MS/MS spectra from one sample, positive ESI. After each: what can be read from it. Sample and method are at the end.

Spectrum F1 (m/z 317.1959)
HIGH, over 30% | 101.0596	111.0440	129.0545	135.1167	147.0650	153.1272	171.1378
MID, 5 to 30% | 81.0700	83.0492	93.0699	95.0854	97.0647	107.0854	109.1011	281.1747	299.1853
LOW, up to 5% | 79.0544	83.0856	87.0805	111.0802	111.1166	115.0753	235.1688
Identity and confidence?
Likely formula C16H28O6 ([M+H]+, ion C16H29O6+). (p = 0.97). Retention time: 8.5 min.
Assigned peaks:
  81.0700 C6H9+
  83.0492 C5H7O+
  93.0699 C7H9+
  95.0854 C7H11+
  97.0647 C6H9O+
  101.0596 C5H9O2+
  107.0854 C8H11+
  109.1011 C8H13+
  111.0440 C6H7O2+
  129.0545 C6H9O3+
  135.1167 C10H15+
  147.0650 C6H11O4+
  153.1272 C10H17O+
  171.1378 C10H19O2+
  281.1747 C16H25O4+ (2 H2O lost)
  299.1853 C16H27O5+ (H2O lost)

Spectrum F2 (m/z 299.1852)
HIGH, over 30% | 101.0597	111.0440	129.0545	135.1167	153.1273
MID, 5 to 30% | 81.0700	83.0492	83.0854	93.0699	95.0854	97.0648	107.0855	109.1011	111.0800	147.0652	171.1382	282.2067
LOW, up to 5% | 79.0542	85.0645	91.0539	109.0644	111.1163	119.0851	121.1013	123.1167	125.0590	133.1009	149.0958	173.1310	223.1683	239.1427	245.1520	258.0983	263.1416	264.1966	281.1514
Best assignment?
The ion is C16H27O5+. (p = 1.00). Retention time: 8.5 min.
Assigned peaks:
  81.0700 C6H9+
  83.0492 C5H7O+
  83.0854 C6H11+
  93.0699 C7H9+
  95.0854 C7H11+
  97.0648 C6H9O+
  101.0597 C5H9O2+
  107.0855 C8H11+
  109.1011 C8H13+
  111.0440 C6H7O2+
  111.0800 C7H11O+
  111.1163 C8H15+
  119.0851 C9H11+
  129.0545 C6H9O3+
  135.1167 C10H15+
  147.0652 C6H11O4+
  153.1273 C10H17O+
  171.1382 C10H19O2+
  223.1683 C14H23O2+ (C2H4O3 lost)

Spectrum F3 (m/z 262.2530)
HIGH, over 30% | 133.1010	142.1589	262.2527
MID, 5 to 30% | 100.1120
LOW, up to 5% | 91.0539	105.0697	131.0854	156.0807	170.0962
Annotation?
The ion is C18H32N+. Class: Benzene and substituted derivatives. (p = 0.99). Retention time: 8.6 min.
Assigned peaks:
  100.1120 C6H14N+
  105.0697 C8H9+
  133.1010 C10H13+
  142.1589 C9H20N+
  262.2527 C18H32N+ (precursor)

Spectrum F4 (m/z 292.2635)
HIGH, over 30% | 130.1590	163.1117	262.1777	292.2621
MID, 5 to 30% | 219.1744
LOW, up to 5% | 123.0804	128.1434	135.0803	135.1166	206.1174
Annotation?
Likely formula C19H33NO ([M+H]+, ion C19H34NO+). Class: Benzene and substituted derivatives. (p = 0.92). Retention time: 8.6 min.
Candidates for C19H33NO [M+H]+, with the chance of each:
  0.49 4-tert-butyl-2-[(dibutylamino)methyl]phenol, CCCCN(CCCC)Cc1cc(C(C)(C)C)ccc1O
  0.51 none of these
Assigned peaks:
  130.1590 C8H20N+
  163.1117 C11H15O+
  219.1744 C15H23O+ (C4H11N lost)
  292.2621 C19H34NO+ (precursor)

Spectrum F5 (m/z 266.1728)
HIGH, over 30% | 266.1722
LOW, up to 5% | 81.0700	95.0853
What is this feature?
The ion is C13H25NNaO3+. This ion alone may not settle the call. (p = 0.98). Retention time: 8.7 min.
Assigned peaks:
  81.0700 C6H9+
  95.0853 C7H11+
  266.1722 C13H25NNaO3+ (precursor)

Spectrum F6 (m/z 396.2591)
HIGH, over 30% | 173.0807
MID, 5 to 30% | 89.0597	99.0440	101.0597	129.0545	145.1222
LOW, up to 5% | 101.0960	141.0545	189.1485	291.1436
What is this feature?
Likely formula C18H34O8 ([M+NH4]+, ion C18H38NO8+). (p = 1.00). Retention time: 8.7 min.
Candidates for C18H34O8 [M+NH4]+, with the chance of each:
  0.19 CCCCOCCOCCOCCOCCOC(=O)CCCC(=O)OC (in silico)
  0.81 none of these
Assigned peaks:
  89.0597 C4H9O2+
  99.0440 C5H7O2+
  101.0597 C5H9O2+
  129.0545 C6H9O3+
  145.1222 C8H17O2+
  173.0807 C8H13O4+

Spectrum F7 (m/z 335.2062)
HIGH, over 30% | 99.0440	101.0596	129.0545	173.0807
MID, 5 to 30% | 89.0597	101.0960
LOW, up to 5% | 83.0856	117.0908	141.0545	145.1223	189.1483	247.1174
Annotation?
Likely formula C16H30O7 ([M+H]+, ion C16H31O7+). (p = 0.99). Retention time: 8.7 min.
Candidates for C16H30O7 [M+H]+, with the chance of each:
  0.15 CCCCOCCOCCOCCOC(=O)CCCC(=O)OC (in silico)
  0.85 none of these
Assigned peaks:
  89.0597 C4H9O2+
  99.0440 C5H7O2+
  101.0596 C5H9O2+
  101.0960 C6H13O+
  129.0545 C6H9O3+
  173.0807 C8H13O4+

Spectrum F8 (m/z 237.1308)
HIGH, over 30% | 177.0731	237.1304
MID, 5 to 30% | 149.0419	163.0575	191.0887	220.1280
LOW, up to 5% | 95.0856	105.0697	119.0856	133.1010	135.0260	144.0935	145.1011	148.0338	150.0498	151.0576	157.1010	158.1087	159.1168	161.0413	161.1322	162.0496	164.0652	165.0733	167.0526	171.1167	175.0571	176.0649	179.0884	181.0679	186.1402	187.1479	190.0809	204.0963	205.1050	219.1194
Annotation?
The ion is C14H21OS+. (p = 0.99). Retention time: 8.8 min.
Assigned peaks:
  145.1011 C11H13+ (C3H8OS lost)
  149.0419 C9H9S+ (C5H12O lost)
  162.0496 C10H10S+•
  163.0575 C10H11S+ (C4H10O lost)
  165.0733 C10H13S+ (C4H8O lost)
  175.0571 C11H11S+ (C3H10O lost)
  177.0731 C11H13S+ (C3H8O lost)
  186.1402 C14H18+•
  187.1479 C14H19+ (H2OS lost)
  191.0887 C12H15S+ (C2H6O lost)
  219.1194 C14H19S+ (H2O lost)
  220.1280 C14H20S+•
  237.1304 C14H21OS+ (precursor)

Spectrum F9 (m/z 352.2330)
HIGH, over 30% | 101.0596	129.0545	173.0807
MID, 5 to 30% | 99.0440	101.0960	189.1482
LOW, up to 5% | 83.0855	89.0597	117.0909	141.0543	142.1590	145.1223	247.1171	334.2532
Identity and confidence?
Likely formula C16H30O7 ([M+NH4]+, ion C16H34NO7+). (p = 0.98). Retention time: 8.9 min.
Candidates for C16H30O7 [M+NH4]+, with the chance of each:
  0.18 CCCCOCCOCCOCCOC(=O)CCCC(=O)OC (in silico)
  0.82 none of these
Assigned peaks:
  99.0440 C5H7O2+
  101.0596 C5H9O2+
  101.0960 C6H13O+
  129.0545 C6H9O3+
  173.0807 C8H13O4+
  189.1482 C10H21O3+

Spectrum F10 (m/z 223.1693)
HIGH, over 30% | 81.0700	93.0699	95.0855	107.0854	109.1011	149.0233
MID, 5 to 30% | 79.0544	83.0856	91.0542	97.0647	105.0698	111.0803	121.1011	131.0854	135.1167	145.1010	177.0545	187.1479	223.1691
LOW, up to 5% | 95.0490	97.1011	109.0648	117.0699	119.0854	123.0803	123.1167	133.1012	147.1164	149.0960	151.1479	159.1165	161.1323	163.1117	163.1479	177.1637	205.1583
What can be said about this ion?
The ion is C14H23O2+. (p = 1.00). Retention time: 9.0 min.
Assigned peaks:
  79.0544 C6H7+
  81.0700 C6H9+
  83.0856 C6H11+
  91.0542 C7H7+
  93.0699 C7H9+
  95.0855 C7H11+
  97.0647 C6H9O+
  97.1011 C7H13+
  105.0698 C8H9+
  107.0854 C8H11+
  109.1011 C8H13+
  111.0803 C7H11O+
  121.1011 C9H13+
  135.1167 C10H15+ (C4H8O2 lost)
  145.1010 C11H13+ (C3H10O2 lost)
  163.1479 C12H19+ (C2H4O2 lost)
  187.1479 C14H19+ (2 H2O lost)
  205.1583 C14H21O+ (H2O lost)
  223.1691 C14H23O2+ (precursor)

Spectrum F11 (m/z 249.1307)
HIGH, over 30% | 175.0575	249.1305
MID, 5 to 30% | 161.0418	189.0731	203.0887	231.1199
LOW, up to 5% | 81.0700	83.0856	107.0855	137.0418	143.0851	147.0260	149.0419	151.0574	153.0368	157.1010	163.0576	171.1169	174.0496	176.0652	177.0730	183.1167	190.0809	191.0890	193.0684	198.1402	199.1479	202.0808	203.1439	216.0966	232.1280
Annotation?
The ion is C15H21OS+. (p = 0.99). Retention time: 9.0 min.
Assigned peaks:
  83.0856 C6H11+
  137.0418 C8H9S+
  147.0260 C9H7S+
  149.0419 C9H9S+
  151.0574 C9H11S+ (C6H10O lost)
  161.0418 C10H9S+ (C5H12O lost)
  163.0576 C10H11S+ (C5H10O lost)
  175.0575 C11H11S+ (C4H10O lost)
  189.0731 C12H13S+ (C3H8O lost)
  199.1479 C15H19+ (H2OS lost)
  203.0887 C13H15S+ (C2H6O lost)
  231.1199 C15H19S+ (H2O lost)
  249.1305 C15H21OS+ (precursor)

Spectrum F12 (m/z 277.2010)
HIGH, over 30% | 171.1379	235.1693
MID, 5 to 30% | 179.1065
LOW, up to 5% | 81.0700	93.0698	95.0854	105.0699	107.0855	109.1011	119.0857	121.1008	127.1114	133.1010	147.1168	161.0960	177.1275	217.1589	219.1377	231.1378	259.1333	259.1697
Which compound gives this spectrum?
Likely formula C14H28O5 ([M+H]+, ion C14H29O5+). (p = 0.91). Retention time: 9.1 min.
Candidates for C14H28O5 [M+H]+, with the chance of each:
  0.17 2-[2-(2-hydroxyethoxy)ethoxy]ethyl octanoate, CCCCCCCC(=O)OCCOCCOCCO
  0.83 none of these
Assigned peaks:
  171.1379 C10H19O2+
  179.1065 C11H15O2+ (C3H14O3 lost)

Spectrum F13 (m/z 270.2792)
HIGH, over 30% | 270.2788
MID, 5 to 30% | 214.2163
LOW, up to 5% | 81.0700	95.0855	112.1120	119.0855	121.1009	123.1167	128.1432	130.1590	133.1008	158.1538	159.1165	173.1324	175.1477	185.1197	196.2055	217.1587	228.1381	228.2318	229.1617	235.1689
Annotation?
The ion is C17H36NO+. (p = 0.92). Retention time: 9.1 min.
Assigned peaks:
  81.0700 C6H9+
  95.0855 C7H11+
  112.1120 C7H14N+
  121.1009 C9H13+
  123.1167 C9H15+
  128.1432 C8H18N+
  130.1590 C8H20N+
  158.1538 C9H20NO+
  196.2055 C13H26N+ (C4H10O lost)
  214.2163 C13H28NO+ (C4H8 lost)
  228.2318 C14H30NO+ (C3H6 lost)
  270.2788 C17H36NO+ (precursor)

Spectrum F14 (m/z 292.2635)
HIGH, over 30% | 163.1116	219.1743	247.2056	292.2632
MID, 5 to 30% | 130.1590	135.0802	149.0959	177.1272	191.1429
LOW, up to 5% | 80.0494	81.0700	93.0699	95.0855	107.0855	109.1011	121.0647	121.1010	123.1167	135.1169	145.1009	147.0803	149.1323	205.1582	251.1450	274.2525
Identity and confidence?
Likely formula C19H33NO ([M+H]+, ion C19H34NO+). (p = 0.90). Retention time: 9.2 min.
Assigned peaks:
  130.1590 C8H20N+
  135.0802 C9H11O+
  149.0959 C10H13O+
  163.1116 C11H15O+
  177.1272 C12H17O+
  191.1429 C13H19O+
  219.1743 C15H23O+ (C4H11N lost)
  247.2056 C17H27O+ (C2H7N lost)
  292.2632 C19H34NO+ (precursor)

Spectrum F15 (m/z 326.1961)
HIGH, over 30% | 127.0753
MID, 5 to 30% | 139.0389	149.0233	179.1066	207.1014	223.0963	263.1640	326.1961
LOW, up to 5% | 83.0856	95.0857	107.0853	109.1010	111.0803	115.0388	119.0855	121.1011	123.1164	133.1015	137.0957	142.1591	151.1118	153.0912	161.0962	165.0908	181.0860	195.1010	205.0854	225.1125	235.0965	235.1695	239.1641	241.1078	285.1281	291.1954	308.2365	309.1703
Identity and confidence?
The ion is C17H28NO5+. (p = 0.99). Retention time: 9.2 min.
Assigned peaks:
  127.0753 C7H11O2+
  139.0389 C7H7O3+
  149.0233 C8H5O3+
  165.0908 C10H13O2+
  179.1066 C11H15O2+
  207.1014 C12H15O3+
  223.0963 C12H15O4+
  235.1695 C15H23O2+ (C2H5NO3 lost)
  263.1640 C16H23O3+ (CH5NO2 lost)
  326.1961 C17H28NO5+ (precursor)

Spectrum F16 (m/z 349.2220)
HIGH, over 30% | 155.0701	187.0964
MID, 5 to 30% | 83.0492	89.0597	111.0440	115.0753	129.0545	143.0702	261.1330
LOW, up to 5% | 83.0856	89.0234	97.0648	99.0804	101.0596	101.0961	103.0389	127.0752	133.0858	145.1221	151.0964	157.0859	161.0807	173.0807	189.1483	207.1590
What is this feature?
Likely formula C17H32O7 ([M+H]+, ion C17H33O7+). (p = 0.99). Retention time: 9.3 min.
Assigned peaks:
  83.0492 C5H7O+
  89.0597 C4H9O2+
  111.0440 C6H7O2+
  115.0753 C6H11O2+
  129.0545 C6H9O3+
  143.0702 C7H11O3+
  155.0701 C8H11O3+
  187.0964 C9H15O4+
  207.1590 C10H23O4+
  261.1330 C12H21O6+ (C5H12O lost)

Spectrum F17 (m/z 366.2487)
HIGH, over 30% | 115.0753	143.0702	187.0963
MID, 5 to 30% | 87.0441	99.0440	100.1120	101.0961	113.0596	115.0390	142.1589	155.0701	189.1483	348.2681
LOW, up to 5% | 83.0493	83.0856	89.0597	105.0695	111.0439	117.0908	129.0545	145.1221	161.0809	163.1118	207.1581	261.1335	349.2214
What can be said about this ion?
The ion is C17H36NO7+. Class: Carboxylic acids and derivatives. (p = 0.99). Retention time: 9.5 min.
Assigned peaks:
  87.0441 C4H7O2+
  89.0597 C4H9O2+
  99.0440 C5H7O2+
  101.0961 C6H13O+
  111.0439 C6H7O2+
  113.0596 C6H9O2+
  115.0390 C5H7O3+
  115.0753 C6H11O2+
  143.0702 C7H11O3+
  155.0701 C8H11O3+
  187.0963 C9H15O4+
  189.1483 C10H21O3+

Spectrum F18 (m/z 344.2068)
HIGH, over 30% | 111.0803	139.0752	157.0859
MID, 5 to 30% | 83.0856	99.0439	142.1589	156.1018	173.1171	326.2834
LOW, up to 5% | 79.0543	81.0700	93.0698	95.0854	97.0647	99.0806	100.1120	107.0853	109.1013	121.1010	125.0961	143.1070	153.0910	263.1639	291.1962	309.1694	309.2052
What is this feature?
Likely formula C17H26O6 ([M+NH4]+, ion C17H30NO6+). (p = 0.93). Retention time: 9.5 min.
Assigned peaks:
  83.0856 C6H11+
  93.0698 C7H9+
  99.0439 C5H7O2+
  111.0803 C7H11O+
  139.0752 C8H11O2+
  156.1018 C8H14NO2+
  157.0859 C8H13O3+
  173.1171 C9H17O3+

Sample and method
Source given for the study: environmental samples
Instrument: Q Exactive
Study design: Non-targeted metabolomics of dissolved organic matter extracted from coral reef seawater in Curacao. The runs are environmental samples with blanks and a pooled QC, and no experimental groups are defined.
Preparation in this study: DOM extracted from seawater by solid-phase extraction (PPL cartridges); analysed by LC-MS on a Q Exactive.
Sample metadata: setting: coral reef; material: coral reef seawater dissolved organic matter; extract: solid-phase extraction (PPL); method: Q Exactive LC-MS
Study: DOM - Curacao Coral Reef
